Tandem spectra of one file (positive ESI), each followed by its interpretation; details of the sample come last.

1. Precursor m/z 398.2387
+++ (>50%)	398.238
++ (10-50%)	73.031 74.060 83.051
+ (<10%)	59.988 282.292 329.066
Unknown. RT = 5.8 min

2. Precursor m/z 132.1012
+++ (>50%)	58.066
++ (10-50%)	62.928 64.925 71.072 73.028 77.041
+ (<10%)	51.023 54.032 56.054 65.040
The ion is C6H14NO2+. Estimated probability 1.00. RT = 5.7 min.
Peak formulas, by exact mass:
- m/z 51.023 C4H3+ (loss of C2H11NO2)
- m/z 54.032 C3H4N+ (loss of C3H10O2)
- m/z 58.066 C3H8N+ (loss of C3H6O2)
- m/z 73.028 C3H5O2+ (loss of C3H9N)
Ranked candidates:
- Beta-alanine betaine, C[N+](C)(C)CCC(=O)[O-] as [M]+, p=0.26
- Alanine betaine, CC(C(=O)[O-])[N+](C)(C)C as [M+H]+, p=0.06
- (3-hydroxy-2-oxopropyl)-trimethylazanium, C[N+](C)(C)CC(=O)CO as [M]+, p=0.06
- (2-methoxy-2-oxoethyl)-trimethylazanium, COC(=O)C[N+](C)(C)C as [M]+, p=0.04
- other, p=0.58

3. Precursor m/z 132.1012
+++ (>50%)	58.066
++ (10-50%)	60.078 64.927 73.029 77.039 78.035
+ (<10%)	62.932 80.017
The ion is C6H14NO2+. Estimated probability 1.00. RT = 5.6 min.
Peak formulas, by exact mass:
- m/z 58.066 C3H8N+ (loss of C3H6O2)
- m/z 73.029 C3H5O2+ (loss of C3H9N)
Ranked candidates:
- Beta-alanine betaine, C[N+](C)(C)CCC(=O)[O-] as [M]+, p=0.26
- Alanine betaine, CC(C(=O)[O-])[N+](C)(C)C as [M+H]+, p=0.06
- (3-hydroxy-2-oxopropyl)-trimethylazanium, C[N+](C)(C)CC(=O)CO as [M]+, p=0.06
- (2-methoxy-2-oxoethyl)-trimethylazanium, COC(=O)C[N+](C)(C)C as [M]+, p=0.04
- other, p=0.58

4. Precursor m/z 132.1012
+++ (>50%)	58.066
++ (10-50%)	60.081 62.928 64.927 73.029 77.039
The ion is C6H14NO2+. Estimated probability 1.00. RT = 5.8 min.
Peak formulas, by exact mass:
- m/z 58.066 C3H8N+ (loss of C3H6O2)
- m/z 60.081 C3H10N+ (loss of C3H4O2)
- m/z 73.029 C3H5O2+ (loss of C3H9N)
Ranked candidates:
- Beta-alanine betaine, C[N+](C)(C)CCC(=O)[O-] as [M]+, p=0.26
- Alanine betaine, CC(C(=O)[O-])[N+](C)(C)C as [M+H]+, p=0.06
- (3-hydroxy-2-oxopropyl)-trimethylazanium, C[N+](C)(C)CC(=O)CO as [M]+, p=0.06
- (2-methoxy-2-oxoethyl)-trimethylazanium, COC(=O)C[N+](C)(C)C as [M]+, p=0.04
- other, p=0.58

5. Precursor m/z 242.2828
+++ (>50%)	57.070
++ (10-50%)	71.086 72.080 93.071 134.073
The ion is C16H36N+. Class: Organonitrogen compounds. Estimated probability 1.00. RT = 5.5 min.
Peak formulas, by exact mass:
- m/z 57.070 C4H9+ (loss of C12H27N)
- m/z 71.086 C5H11+ (loss of C11H25N)
- m/z 72.080 C4H10N+ (loss of C12H26)

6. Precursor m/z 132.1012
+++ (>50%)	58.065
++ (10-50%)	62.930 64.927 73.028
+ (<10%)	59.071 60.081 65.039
The ion is C6H14NO2+. Estimated probability 1.00. RT = 5.9 min.
Peak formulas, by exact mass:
- m/z 58.065 C3H8N+ (loss of C3H6O2)
- m/z 60.081 C3H10N+ (loss of C3H4O2)
- m/z 65.039 C5H5+ (loss of CH9NO2)
- m/z 73.028 C3H5O2+ (loss of C3H9N)
Ranked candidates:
- Beta-alanine betaine, C[N+](C)(C)CCC(=O)[O-] as [M]+, p=0.26
- Alanine betaine, CC(C(=O)[O-])[N+](C)(C)C as [M+H]+, p=0.06
- (3-hydroxy-2-oxopropyl)-trimethylazanium, C[N+](C)(C)CC(=O)CO as [M]+, p=0.06
- (2-methoxy-2-oxoethyl)-trimethylazanium, COC(=O)C[N+](C)(C)C as [M]+, p=0.04
- other, p=0.58

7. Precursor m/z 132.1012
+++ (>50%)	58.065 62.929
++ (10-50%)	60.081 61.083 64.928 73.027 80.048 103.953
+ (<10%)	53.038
The ion is C6H14NO2+. Estimated probability 1.00. RT = 5.9 min.
Peak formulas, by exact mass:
- m/z 53.038 C4H5+ (loss of C2H9NO2)
- m/z 58.065 C3H8N+ (loss of C3H6O2)
- m/z 60.081 C3H10N+ (loss of C3H4O2)
- m/z 73.027 C3H5O2+ (loss of C3H9N)
Ranked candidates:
- Beta-alanine betaine, C[N+](C)(C)CCC(=O)[O-] as [M]+, p=0.26
- Alanine betaine, CC(C(=O)[O-])[N+](C)(C)C as [M+H]+, p=0.06
- (3-hydroxy-2-oxopropyl)-trimethylazanium, C[N+](C)(C)CC(=O)CO as [M]+, p=0.06
- (2-methoxy-2-oxoethyl)-trimethylazanium, COC(=O)C[N+](C)(C)C as [M]+, p=0.04
- other, p=0.58

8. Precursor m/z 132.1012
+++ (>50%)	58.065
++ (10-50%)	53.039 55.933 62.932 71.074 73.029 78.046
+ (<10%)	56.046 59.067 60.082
The ion is C6H14NO2+. Estimated probability 1.00. RT = 6.1 min.
Peak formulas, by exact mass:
- m/z 53.039 C4H5+ (loss of C2H9NO2)
- m/z 58.065 C3H8N+ (loss of C3H6O2)
- m/z 60.082 C3H10N+ (loss of C3H4O2)
- m/z 73.029 C3H5O2+ (loss of C3H9N)
Ranked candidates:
- Alanine betaine, CC(C(=O)[O-])[N+](C)(C)C as [M+H]+, p=0.14
- (2-methoxy-2-oxoethyl)-trimethylazanium, COC(=O)C[N+](C)(C)C as [M]+, p=0.06
- Beta-alanine betaine, C[N+](C)(C)CCC(=O)[O-] as [M+H]+, p=0.05
- (3-hydroxy-2-oxopropyl)-trimethylazanium, C[N+](C)(C)CC(=O)CO as [M]+, p=0.03
- other, p=0.72

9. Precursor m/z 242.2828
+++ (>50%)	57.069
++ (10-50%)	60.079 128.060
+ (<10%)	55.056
The ion is C16H36N+. Class: Organonitrogen compounds. Estimated probability 1.00. RT = 5.9 min.
Peak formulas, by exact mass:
- m/z 57.069 C4H9+ (loss of C12H27N)

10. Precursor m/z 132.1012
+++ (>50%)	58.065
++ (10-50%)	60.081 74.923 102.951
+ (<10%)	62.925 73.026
The ion is C6H14NO2+. Estimated probability 1.00. RT = 6.0 min.
Peak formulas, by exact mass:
- m/z 58.065 C3H8N+ (loss of C3H6O2)
- m/z 60.081 C3H10N+ (loss of C3H4O2)
Ranked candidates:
- Alanine betaine, CC(C(=O)[O-])[N+](C)(C)C as [M+H]+, p=0.14
- (2-methoxy-2-oxoethyl)-trimethylazanium, COC(=O)C[N+](C)(C)C as [M]+, p=0.06
- Beta-alanine betaine, C[N+](C)(C)CCC(=O)[O-] as [M+H]+, p=0.05
- (3-hydroxy-2-oxopropyl)-trimethylazanium, C[N+](C)(C)CC(=O)CO as [M]+, p=0.03
- other, p=0.72

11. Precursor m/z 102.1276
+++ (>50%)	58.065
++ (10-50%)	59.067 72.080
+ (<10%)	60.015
C6H16N+; most likely C6H15N as [M+H]+. No structure assigned. Class: Organonitrogen compounds. Estimated probability 0.97. RT = 6.0 min.
Peak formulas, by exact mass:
- m/z 58.065 C3H8N+ (loss of C3H8)
- m/z 72.080 C4H10N+ (loss of C2H6)
Ranked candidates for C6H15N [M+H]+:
- Triethylamine, CCN(CC)CC, p=0.35
- hexylamine, CCCCCCN, p=0.06
- 1,3-Dimethylbutylamine, CC(C)CC(C)N, p=0.04
- other, p=0.55

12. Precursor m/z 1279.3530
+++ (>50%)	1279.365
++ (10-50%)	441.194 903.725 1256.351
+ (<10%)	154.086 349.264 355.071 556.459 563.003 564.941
Unknown. RT = 5.9 min

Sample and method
Species named by the depositors: Marine sponges, algae and tunicates
Study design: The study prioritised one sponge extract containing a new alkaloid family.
Method: UPLC-QTOF MS/MS, Agilent 6545
Extract: n-BuOH partition of EtOH extract
Material: marine sponge n-BuOH extract
Study: Marine Specimens Lab
Accession: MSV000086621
